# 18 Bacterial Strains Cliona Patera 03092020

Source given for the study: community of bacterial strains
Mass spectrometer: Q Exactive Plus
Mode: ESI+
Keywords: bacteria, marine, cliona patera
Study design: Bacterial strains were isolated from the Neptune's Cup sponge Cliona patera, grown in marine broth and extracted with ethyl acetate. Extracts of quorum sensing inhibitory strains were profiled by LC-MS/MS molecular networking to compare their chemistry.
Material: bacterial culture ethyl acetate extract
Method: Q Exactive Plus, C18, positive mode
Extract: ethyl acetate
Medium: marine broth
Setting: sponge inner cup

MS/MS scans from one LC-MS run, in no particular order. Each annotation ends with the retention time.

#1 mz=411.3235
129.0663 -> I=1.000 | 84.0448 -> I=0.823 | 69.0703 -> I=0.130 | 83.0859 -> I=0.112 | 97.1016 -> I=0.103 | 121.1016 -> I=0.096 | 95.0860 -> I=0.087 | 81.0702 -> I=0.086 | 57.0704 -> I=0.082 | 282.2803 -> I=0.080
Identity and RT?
The ion is best explained as C23H43N2O4+. Elutes at 434 s.
Annotated peaks: 57.0704: C4H9+; 69.0703: C5H9+; 81.0702: C6H9+; 83.0859: C6H11+; 84.0448: C4H6NO+; 95.0860: C7H11+; 97.1016: C7H13+; 129.0663: C5H9N2O2+; 282.2803: C18H36NO+ loss of C5H7NO3

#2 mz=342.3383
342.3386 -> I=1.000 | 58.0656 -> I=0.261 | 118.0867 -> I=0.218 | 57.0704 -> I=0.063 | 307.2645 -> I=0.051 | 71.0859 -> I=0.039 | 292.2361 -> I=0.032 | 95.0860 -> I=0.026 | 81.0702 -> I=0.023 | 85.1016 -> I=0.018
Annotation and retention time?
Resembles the [M+H]+ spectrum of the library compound (CCCCCCCCCCCCCCCCCC(=O)NC(C(=O)O)C(C)C, m/z 384.3472); the precursor differs by -C2H2O. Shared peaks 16, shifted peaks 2. So [M+H]+ of C21H43NO2. Treat the relationship as a lead only. Elutes at 432 s.
Annotated peaks: 57.0704: C4H9+; 58.0656: C3H8N+; 71.0859: C5H11+; 81.0702: C6H9+; 85.1016: C6H13+; 95.0860: C7H11+; 118.0867: C5H12NO2+; 342.3386: C21H44NO2+ (precursor)

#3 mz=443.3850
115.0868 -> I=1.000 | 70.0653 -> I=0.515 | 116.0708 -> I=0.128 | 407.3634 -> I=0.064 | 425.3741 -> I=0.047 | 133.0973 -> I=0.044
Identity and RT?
Likely formula C25H50N2O4 ([M+H]+, ion C25H51N2O4+). Class: Carboxylic acids and derivatives. Elutes at 411 s.
Candidates for C25H50N2O4 [M+H]+, with the chance of each: 0.20 CCCCCCCCCCCCCCCCCC(O)CC(=O)NC(CCCN)C(=O)O (in silico); 0.80 none of these
Annotated peaks: 70.0653: C4H8N+; 115.0868: C5H11N2O+; 116.0708: C5H10NO2+; 133.0973: C5H13N2O2+; 407.3634: C25H47N2O2+ loss of 2 H2O; 425.3741: C25H49N2O3+ loss of H2O

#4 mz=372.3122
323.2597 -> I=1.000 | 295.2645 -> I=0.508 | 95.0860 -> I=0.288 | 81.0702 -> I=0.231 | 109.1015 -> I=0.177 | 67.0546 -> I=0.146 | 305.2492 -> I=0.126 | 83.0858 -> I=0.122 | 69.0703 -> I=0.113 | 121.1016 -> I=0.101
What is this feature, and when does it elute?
Likely formula C21H38O4 ([M+NH4]+, ion C21H42NO4+). Elutes at 430 s.
Annotated peaks: 67.0546: C5H7+; 69.0703: C5H9+; 81.0702: C6H9+; 83.0858: C6H11+; 95.0860: C7H11+; 109.1015: C8H13+; 295.2645: C19H35O2+ loss of C2H7NO2; 305.2492: C20H33O2+ loss of CH9NO2; 323.2597: C20H35O3+ loss of CH7NO

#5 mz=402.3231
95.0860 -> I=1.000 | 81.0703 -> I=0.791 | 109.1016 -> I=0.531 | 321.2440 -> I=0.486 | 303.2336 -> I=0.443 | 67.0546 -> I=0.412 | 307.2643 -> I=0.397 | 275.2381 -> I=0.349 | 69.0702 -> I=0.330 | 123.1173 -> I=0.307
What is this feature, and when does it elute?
Likely formula C22H40O5 ([M+NH4]+, ion C22H44NO5+). Elutes at 443 s.
Annotated peaks: 67.0546: C5H7+; 69.0702: C5H9+; 81.0703: C6H9+; 95.0860: C7H11+; 109.1016: C8H13+; 123.1173: C9H15+; 275.2381: C19H31O+ loss of C3H13NO4; 303.2336: C20H31O2+ loss of C2H13NO3; 307.2643: C20H35O2+ loss of C2H9NO3; 321.2440: C20H33O3+ loss of C2H11NO2

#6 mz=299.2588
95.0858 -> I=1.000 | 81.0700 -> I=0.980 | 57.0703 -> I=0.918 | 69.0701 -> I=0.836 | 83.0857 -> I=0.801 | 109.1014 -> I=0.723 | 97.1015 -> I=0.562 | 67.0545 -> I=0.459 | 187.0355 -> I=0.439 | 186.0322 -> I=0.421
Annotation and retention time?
The ion is C18H35O3+. Elutes at 453 s.
Annotated peaks: 57.0703: C4H9+; 67.0545: C5H7+; 69.0701: C5H9+; 81.0700: C6H9+; 83.0857: C6H11+; 95.0858: C7H11+; 97.1015: C7H13+; 109.1014: C8H13+ loss of C10H22O3

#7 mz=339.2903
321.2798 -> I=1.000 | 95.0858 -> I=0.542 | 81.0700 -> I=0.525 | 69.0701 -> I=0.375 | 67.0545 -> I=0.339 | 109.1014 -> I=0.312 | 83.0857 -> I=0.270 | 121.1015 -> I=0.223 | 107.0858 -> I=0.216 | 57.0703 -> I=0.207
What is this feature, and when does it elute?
The ion is C21H39O3+. Class: Fatty Acyls. Elutes at 438 s.
Annotated peaks: 57.0703: C4H9+; 67.0545: C5H7+; 69.0701: C5H9+; 81.0700: C6H9+; 83.0857: C6H11+; 95.0858: C7H11+; 107.0858: C8H11+; 109.1014: C8H13+; 321.2798: C21H37O2+ loss of H2O

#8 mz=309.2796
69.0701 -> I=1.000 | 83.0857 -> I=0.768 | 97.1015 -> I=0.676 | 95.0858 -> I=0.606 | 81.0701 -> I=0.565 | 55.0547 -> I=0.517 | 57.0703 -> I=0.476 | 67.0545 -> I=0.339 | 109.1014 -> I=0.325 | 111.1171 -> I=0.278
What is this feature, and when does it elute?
The ion is C20H37O2+. Class: Fatty Acyls. Elutes at 464 s.
Annotated peaks: 55.0547: C4H7+; 57.0703: C4H9+; 67.0545: C5H7+; 69.0701: C5H9+; 81.0701: C6H9+; 83.0857: C6H11+; 95.0858: C7H11+; 97.1015: C7H13+; 109.1014: C8H13+; 111.1171: C8H15+ loss of C12H22O2

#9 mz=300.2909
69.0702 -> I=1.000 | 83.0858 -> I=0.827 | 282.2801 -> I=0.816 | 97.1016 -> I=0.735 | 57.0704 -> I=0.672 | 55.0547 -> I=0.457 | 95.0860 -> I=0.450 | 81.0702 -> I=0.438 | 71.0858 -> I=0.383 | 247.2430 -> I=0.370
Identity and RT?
The ion is C18H38NO2+. Class: Fatty Acyls. Elutes at 446 s.
Annotated peaks: 55.0547: C4H7+; 57.0704: C4H9+; 69.0702: C5H9+; 71.0858: C5H11+; 81.0702: C6H9+; 83.0858: C6H11+; 95.0860: C7H11+; 97.1016: C7H13+; 247.2430: C18H31+ loss of 2 H2O + NH3; 282.2801: C18H36NO+ loss of H2O

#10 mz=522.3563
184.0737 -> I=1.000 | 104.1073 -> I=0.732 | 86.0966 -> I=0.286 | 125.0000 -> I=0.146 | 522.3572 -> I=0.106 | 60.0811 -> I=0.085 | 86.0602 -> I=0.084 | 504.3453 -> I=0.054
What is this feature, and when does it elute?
Fragments are those of a lysophosphatidylcholine. Mass fits LPC 18:1, C26H52NO7P, as [M+H]+. Elutes at 414 s.
Annotated peaks: 60.0811: C3H10N+; 86.0602: C4H8NO+; 86.0966: C5H12N+; 104.1073: C5H14NO+; 125.0000: C2H6O4P+; 184.0737: C5H15NO4P+; 504.3453: C26H51NO6P+ loss of H2O; 522.3572: C26H53NO7P+ (precursor)

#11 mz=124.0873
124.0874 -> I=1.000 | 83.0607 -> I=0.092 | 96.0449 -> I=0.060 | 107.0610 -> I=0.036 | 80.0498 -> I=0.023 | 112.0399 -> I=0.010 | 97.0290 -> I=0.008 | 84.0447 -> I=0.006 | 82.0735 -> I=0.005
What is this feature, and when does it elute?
The ion is C6H10N3+. Class: Diazines. Elutes at 444 s.
Annotated peaks: 80.0498: C5H6N+ loss of CH4N2; 83.0607: C4H7N2+ loss of C2H3N; 107.0610: C6H7N2+ loss of NH3; 124.0874: C6H10N3+ (precursor)

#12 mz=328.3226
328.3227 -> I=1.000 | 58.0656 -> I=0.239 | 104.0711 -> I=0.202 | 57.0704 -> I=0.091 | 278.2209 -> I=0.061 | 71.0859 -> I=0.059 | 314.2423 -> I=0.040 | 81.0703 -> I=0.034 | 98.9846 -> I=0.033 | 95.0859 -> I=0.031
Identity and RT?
The ion is C20H42NO2+. Elutes at 422 s.
Candidates for C20H41NO2 [M+H]+, with the chance of each: 0.11 carboxymethyl-hexadecyl-dimethylazanium, CCCCCCCCCCCCCCCC[N+](C)(C)CC(=O)[O-]; 0.89 none of these
Annotated peaks: 57.0704: C4H9+; 58.0656: C3H8N+; 71.0859: C5H11+; 81.0703: C6H9+; 95.0859: C7H11+; 104.0711: C4H10NO2+; 328.3227: C20H42NO2+ (precursor)

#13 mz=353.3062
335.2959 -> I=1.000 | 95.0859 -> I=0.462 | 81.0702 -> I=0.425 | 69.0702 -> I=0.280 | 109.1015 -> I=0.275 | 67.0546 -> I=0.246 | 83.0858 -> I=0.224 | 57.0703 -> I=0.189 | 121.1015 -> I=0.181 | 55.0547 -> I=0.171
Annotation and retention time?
The ion is C22H41O3+. Elutes at 466 s.
Annotated peaks: 55.0547: C4H7+; 57.0703: C4H9+; 67.0546: C5H7+; 69.0702: C5H9+; 81.0702: C6H9+; 83.0858: C6H11+; 95.0859: C7H11+; 109.1015: C8H13+; 335.2959: C22H39O2+ loss of H2O

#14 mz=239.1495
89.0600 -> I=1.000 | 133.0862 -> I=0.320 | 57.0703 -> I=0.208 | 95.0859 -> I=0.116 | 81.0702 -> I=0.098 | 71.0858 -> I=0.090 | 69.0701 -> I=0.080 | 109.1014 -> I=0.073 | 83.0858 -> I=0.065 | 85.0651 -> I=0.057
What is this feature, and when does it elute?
The ion is C10H23O6+. Elutes at 450 s.
Candidates for C10H22O6 [M+H]+, with the chance of each: 0.30 pentaethylene glycol, OCCOCCOCCOCCOCCO; 0.70 none of these
Annotated peaks: 57.0703: C4H9+ loss of C6H14O6; 69.0701: C5H9+ loss of C5H14O6; 71.0858: C5H11+ loss of C5H12O6; 81.0702: C6H9+ loss of C4H14O6; 83.0858: C6H11+ loss of C4H12O6; 85.0651: C5H9O+ loss of C5H14O5; 89.0600: C4H9O2+ loss of C6H14O4; 95.0859: C7H11+ loss of C3H12O6; 109.1014: C8H13+ loss of C2H10O6; 133.0862: C6H13O3+ loss of C4H10O3

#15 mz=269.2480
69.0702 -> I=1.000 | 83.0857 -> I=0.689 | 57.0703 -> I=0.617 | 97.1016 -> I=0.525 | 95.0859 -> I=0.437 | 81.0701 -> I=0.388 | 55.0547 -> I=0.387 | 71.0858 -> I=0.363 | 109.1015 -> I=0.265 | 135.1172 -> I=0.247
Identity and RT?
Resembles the [M+H-H2O]+ spectrum of 16-hydroxypalmitic acid (O=C(O)CCCCCCCCCCCCCCCO, m/z 255.2319); the precursor differs by +CH2. (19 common, 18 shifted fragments) That gives C17H33O2+. Probably one more CH2 (methylated form or homolog); the site is not known. Elutes at 450 s.
Annotated peaks: 55.0547: C4H7+; 57.0703: C4H9+; 69.0702: C5H9+; 71.0858: C5H11+ loss of C12H22O2; 81.0701: C6H9+ loss of C11H24O2; 83.0857: C6H11+ loss of C11H22O2; 95.0859: C7H11+ loss of C10H22O2; 97.1016: C7H13+ loss of C10H20O2; 109.1015: C8H13+ loss of C9H20O2; 135.1172: C10H15+ loss of C7H18O2

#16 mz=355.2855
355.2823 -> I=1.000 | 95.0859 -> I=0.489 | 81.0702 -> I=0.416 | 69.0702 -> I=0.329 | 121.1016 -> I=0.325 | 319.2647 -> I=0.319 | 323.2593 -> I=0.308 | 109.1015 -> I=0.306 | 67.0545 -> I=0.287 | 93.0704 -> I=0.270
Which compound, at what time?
Likely formula C21H38O4 ([M+H]+, ion C21H39O4+). Class: Fatty Acyls. Elutes at 428 s.
Annotated peaks: 67.0545: C5H7+; 69.0702: C5H9+; 81.0702: C6H9+; 93.0704: C7H9+; 95.0859: C7H11+; 109.1015: C8H13+; 319.2647: C21H35O2+ loss of 2 H2O; 323.2593: C20H35O3+ loss of CH4O; 355.2823: C21H39O4+ (precursor)

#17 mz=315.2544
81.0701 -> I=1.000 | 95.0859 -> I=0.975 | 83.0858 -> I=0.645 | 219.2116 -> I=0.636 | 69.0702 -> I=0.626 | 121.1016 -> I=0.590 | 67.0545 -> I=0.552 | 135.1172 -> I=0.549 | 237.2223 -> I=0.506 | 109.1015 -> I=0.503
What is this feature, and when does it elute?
Likely formula C18H34O4 ([M+H]+, ion C18H35O4+). Elutes at 417 s.
Annotated peaks: 67.0545: C5H7+; 69.0702: C5H9+; 81.0701: C6H9+; 83.0858: C6H11+; 95.0859: C7H11+; 109.1015: C8H13+; 135.1172: C10H15+ loss of C8H20O4; 219.2116: C16H27+ loss of C2H8O4; 237.2223: C16H29O+ loss of C2H6O3

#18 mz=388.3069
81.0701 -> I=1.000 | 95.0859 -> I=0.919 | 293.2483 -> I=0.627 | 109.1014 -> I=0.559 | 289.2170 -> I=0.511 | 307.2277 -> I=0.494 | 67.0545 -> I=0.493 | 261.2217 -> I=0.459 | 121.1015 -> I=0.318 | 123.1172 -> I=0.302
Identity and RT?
Likely formula C21H38O5 ([M+NH4]+, ion C21H42NO5+). Elutes at 414 s.
Annotated peaks: 67.0545: C5H7+; 81.0701: C6H9+; 95.0859: C7H11+; 109.1014: C8H13+; 123.1172: C9H15+; 261.2217: C18H29O+ loss of C3H13NO4; 289.2170: C19H29O2+ loss of C2H13NO3; 293.2483: C19H33O2+ loss of C2H9NO3; 307.2277: C19H31O3+ loss of C2H11NO2

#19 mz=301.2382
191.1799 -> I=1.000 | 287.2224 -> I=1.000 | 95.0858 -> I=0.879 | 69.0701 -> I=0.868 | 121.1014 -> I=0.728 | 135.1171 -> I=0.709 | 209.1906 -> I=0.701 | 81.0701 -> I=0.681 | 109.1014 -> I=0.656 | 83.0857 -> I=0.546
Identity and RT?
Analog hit: MG 16:1 | [M+H]+ | delta -28.0313 | -C2H4. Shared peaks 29, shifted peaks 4. That gives C17H32O4 ([M+H]+). Reads as C2H4 fewer (chain two carbons shorter). Treat the relationship as a lead only. Elutes at 440 s.
Annotated peaks: 69.0701: C5H9+; 81.0701: C6H9+; 83.0857: C6H11+; 95.0858: C7H11+; 109.1014: C8H13+ loss of C9H20O4; 135.1171: C10H15+ loss of C7H18O4; 191.1799: C14H23+ loss of C3H10O4; 209.1906: C14H25O+ loss of C3H8O3

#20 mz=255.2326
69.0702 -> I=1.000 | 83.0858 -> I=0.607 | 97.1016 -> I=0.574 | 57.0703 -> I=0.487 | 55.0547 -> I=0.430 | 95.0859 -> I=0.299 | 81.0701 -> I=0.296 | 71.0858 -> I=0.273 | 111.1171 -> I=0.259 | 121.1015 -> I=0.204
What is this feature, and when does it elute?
The ion is C16H31O2+. Class: Fatty Acyls. Elutes at 417 s.
Annotated peaks: 55.0547: C4H7+; 57.0703: C4H9+ loss of C12H22O2; 69.0702: C5H9+ loss of C11H22O2; 71.0858: C5H11+ loss of C11H20O2; 81.0701: C6H9+ loss of C10H22O2; 83.0858: C6H11+ loss of C10H20O2; 95.0859: C7H11+ loss of C9H20O2; 97.1016: C7H13+ loss of C9H18O2; 111.1171: C8H15+ loss of C8H16O2

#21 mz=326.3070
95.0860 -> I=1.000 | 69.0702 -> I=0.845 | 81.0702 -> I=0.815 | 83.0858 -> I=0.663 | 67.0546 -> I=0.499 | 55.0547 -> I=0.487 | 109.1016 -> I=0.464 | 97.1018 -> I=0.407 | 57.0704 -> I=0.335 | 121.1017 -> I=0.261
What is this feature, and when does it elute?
The ion is C20H40NO2+. Elutes at 461 s.
Annotated peaks: 55.0547: C4H7+; 57.0704: C4H9+; 67.0546: C5H7+; 69.0702: C5H9+; 81.0702: C6H9+; 83.0858: C6H11+; 95.0860: C7H11+; 97.1018: C7H13+; 109.1016: C8H13+

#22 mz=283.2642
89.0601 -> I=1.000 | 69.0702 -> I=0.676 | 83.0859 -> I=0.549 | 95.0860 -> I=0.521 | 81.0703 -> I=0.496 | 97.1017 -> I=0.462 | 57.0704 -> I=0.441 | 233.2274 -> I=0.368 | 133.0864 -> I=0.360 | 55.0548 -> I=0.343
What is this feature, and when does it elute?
Likely formula C18H34O2 ([M+H]+, ion C18H35O2+). Elutes at 445 s.
Annotated peaks: 55.0548: C4H7+; 57.0704: C4H9+; 69.0702: C5H9+; 81.0703: C6H9+; 83.0859: C6H11+; 95.0860: C7H11+ loss of C11H24O2; 97.1017: C7H13+ loss of C11H22O2; 233.2274: C17H29+ loss of CH6O2

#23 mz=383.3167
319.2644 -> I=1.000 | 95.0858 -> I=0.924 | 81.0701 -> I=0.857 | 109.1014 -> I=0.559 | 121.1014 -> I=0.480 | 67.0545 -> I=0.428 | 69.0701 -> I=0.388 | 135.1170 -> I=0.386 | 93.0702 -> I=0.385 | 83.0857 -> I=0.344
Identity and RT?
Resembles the [M+H]+ spectrum of MG 18:3 (m/z 353.2686); the precursor differs by +C2H6. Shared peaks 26, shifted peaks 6. Likely C23H42O4, observed as [M+H]+. The formula is firmer than the structure. Elutes at 453 s.
Annotated peaks: 67.0545: C5H7+; 69.0701: C5H9+; 81.0701: C6H9+; 83.0857: C6H11+; 93.0702: C7H9+; 95.0858: C7H11+; 109.1014: C8H13+; 135.1170: C10H15+

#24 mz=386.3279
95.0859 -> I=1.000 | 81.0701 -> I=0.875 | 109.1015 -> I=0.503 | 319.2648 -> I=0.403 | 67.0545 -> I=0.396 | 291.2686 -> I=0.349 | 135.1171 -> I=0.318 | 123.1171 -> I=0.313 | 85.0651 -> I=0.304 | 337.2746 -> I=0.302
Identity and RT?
Likely formula C22H40O4 ([M+NH4]+, ion C22H44NO4+). Class: Fatty Acyls. Elutes at 426 s.
Annotated peaks: 67.0545: C5H7+; 81.0701: C6H9+; 85.0651: C5H9O+; 95.0859: C7H11+; 109.1015: C8H13+; 123.1171: C9H15+; 135.1171: C10H15+; 291.2686: C20H35O+ loss of C2H9NO3; 319.2648: C21H35O2+ loss of CH9NO2; 337.2746: C21H37O3+ loss of CH7NO

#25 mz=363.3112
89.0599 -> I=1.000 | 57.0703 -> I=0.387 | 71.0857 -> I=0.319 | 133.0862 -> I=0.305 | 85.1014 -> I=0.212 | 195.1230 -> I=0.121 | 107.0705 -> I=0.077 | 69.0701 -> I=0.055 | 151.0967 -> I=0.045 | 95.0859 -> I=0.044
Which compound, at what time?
Tentative: 3,6,9,12-Tetraoxatetracosan-1-ol (C20H42O5, [M+H]+), CCCCCCCCCCCCOCCOCCOCCOCCO, or a close isomer. Chain, branch and double-bond positions are not determined. Elutes at 412 s.
Annotated peaks: 57.0703: C4H9+; 69.0701: C5H9+; 71.0857: C5H11+; 85.1014: C6H13+; 107.0705: C4H11O3+; 151.0967: C6H15O4+; 195.1230: C8H19O5+ loss of C12H24

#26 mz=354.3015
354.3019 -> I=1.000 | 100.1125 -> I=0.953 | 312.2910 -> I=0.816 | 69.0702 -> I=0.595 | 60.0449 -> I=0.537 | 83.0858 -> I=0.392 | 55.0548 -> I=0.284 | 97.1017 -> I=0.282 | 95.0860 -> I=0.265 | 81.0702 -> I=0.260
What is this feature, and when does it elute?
The ion is C21H40NO3+. Elutes at 425 s.
Annotated peaks: 55.0548: C4H7+; 60.0449: C2H6NO+; 69.0702: C5H9+; 81.0702: C6H9+; 83.0858: C6H11+; 95.0860: C7H11+; 97.1017: C7H13+; 100.1125: C6H14N+; 312.2910: C19H38NO2+ loss of C2H2O; 354.3019: C21H40NO3+ (precursor)

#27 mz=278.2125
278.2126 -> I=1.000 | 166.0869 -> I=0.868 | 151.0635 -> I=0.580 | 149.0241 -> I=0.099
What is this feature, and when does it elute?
2-Ethylhexyl 4-(dimethylamino)benzoate, C17H27NO2, [M+H]+, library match (level 2). SMILES CCCCC(CC)COC(=O)c1ccc(N(C)C)cc1 The isomer Terbucarb (CNC(=O)Oc1c(C(C)(C)C)cc(C)cc1C(C)(C)C) fits about as well. (Benzenoids > Benzene and substituted derivatives). Elutes at 444 s.
Annotated peaks: 151.0635: C8H9NO2+•; 166.0869: C9H12NO2+ loss of C8H16; 278.2126: C17H28NO2+ (precursor)

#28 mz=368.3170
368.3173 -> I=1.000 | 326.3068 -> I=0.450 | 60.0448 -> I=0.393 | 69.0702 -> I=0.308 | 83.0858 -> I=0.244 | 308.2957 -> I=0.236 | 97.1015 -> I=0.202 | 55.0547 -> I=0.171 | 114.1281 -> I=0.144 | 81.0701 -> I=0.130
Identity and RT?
The ion is C22H42NO3+. Elutes at 463 s.
Annotated peaks: 55.0547: C4H7+; 60.0448: C2H6NO+; 69.0702: C5H9+; 81.0701: C6H9+; 83.0858: C6H11+; 97.1015: C7H13+; 114.1281: C7H16N+; 308.2957: C20H38NO+ loss of C2H4O2; 326.3068: C20H40NO2+ loss of C2H2O; 368.3173: C22H42NO3+ (precursor)

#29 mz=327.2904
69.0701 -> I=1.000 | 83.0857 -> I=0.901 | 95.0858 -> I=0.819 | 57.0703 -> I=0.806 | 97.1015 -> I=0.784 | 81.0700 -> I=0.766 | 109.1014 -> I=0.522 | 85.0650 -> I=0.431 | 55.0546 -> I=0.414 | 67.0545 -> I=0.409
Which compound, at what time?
Level 3: related to FA 18:1, with +C2H4O (+44.0262 Da). 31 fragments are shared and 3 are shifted. So [M+H]+ of C20H38O3. Treat the relationship as a lead only. Elutes at 453 s.
Annotated peaks: 55.0546: C4H7+; 57.0703: C4H9+; 67.0545: C5H7+; 69.0701: C5H9+; 81.0700: C6H9+; 83.0857: C6H11+; 85.0650: C5H9O+; 95.0858: C7H11+; 97.1015: C7H13+; 109.1014: C8H13+

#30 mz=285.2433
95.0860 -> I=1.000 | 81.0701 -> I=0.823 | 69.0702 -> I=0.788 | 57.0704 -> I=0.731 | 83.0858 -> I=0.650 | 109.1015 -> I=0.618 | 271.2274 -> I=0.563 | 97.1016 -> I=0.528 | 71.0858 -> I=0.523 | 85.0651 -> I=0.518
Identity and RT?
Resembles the [M+H]+ spectrum of FA 18:2;O (m/z 297.2424); the precursor differs by -C. 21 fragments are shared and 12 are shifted. So [M+H]+ of C17H32O3. The link is tentative. Elutes at 422 s.
Annotated peaks: 57.0704: C4H9+; 69.0702: C5H9+; 71.0858: C5H11+; 81.0701: C6H9+; 83.0858: C6H11+; 85.0651: C5H9O+; 95.0860: C7H11+ loss of C10H22O3; 97.1016: C7H13+ loss of C10H20O3; 109.1015: C8H13+ loss of C9H20O3

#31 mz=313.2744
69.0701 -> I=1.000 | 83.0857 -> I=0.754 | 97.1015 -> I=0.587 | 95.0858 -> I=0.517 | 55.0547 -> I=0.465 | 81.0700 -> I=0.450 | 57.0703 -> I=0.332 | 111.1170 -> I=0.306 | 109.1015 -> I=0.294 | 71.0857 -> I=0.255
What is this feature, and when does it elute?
The ion is C19H37O3+. Class: Fatty Acyls. Elutes at 440 s.
Annotated peaks: 55.0547: C4H7+; 57.0703: C4H9+; 69.0701: C5H9+; 71.0857: C5H11+; 81.0700: C6H9+; 83.0857: C6H11+; 95.0858: C7H11+; 97.1015: C7H13+; 109.1015: C8H13+; 111.1170: C8H15+

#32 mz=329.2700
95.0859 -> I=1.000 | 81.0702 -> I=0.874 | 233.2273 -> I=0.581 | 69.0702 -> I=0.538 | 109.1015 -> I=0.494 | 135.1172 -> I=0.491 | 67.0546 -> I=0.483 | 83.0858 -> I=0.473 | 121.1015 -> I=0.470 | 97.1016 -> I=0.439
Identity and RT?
Likely formula C19H36O4 ([M+H]+, ion C19H37O4+). Class: Fatty Acyls. Elutes at 447 s.
Annotated peaks: 67.0546: C5H7+; 69.0702: C5H9+; 81.0702: C6H9+; 83.0858: C6H11+; 95.0859: C7H11+; 97.1016: C7H13+; 109.1015: C8H13+; 135.1172: C10H15+ loss of C9H22O4; 233.2273: C17H29+ loss of C2H8O4

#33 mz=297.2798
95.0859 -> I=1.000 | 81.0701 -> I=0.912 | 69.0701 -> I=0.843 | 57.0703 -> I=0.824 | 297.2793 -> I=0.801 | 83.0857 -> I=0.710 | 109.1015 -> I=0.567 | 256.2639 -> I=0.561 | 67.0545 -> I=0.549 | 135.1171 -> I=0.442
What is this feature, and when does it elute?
The ion is C19H37O2+. Elutes at 467 s.
Annotated peaks: 57.0703: C4H9+; 67.0545: C5H7+; 69.0701: C5H9+; 81.0701: C6H9+; 83.0857: C6H11+; 95.0859: C7H11+; 109.1015: C8H13+ loss of C11H24O2; 135.1171: C10H15+ loss of C9H22O2; 297.2793: C19H37O2+ (precursor)
